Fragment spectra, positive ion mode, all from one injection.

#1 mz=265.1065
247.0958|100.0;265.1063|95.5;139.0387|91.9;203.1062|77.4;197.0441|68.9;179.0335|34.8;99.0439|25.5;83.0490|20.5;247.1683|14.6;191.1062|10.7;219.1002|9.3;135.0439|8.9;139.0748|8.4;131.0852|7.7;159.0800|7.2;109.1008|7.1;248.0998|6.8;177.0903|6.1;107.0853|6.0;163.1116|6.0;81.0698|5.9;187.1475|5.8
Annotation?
The ion is C14H17O5+. tR 258 s.

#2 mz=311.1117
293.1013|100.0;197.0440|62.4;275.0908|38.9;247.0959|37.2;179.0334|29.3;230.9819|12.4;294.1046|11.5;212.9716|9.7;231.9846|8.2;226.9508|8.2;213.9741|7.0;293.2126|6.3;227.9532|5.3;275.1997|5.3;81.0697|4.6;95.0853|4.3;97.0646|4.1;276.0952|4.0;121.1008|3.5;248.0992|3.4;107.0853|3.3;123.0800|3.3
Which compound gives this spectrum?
C15H19O7+; most likely C15H18O7 as [M+H]+. No structure assigned. tR 259 s.

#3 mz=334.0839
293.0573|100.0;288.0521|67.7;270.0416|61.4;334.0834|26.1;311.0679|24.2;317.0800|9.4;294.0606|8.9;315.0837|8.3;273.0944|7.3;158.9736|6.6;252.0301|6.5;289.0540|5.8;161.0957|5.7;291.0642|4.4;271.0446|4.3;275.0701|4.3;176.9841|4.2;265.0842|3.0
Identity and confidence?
Unknown. tR 259 s.

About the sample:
Organism: Alternaria
Mass spectrometer: Q Exactive
Material: fungal culture extract
Method: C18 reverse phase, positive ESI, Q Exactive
Extract: ethyl acetate
Time: 3 weeks
Data set: Chemical and Genetic Fungal Diversity
MassIVE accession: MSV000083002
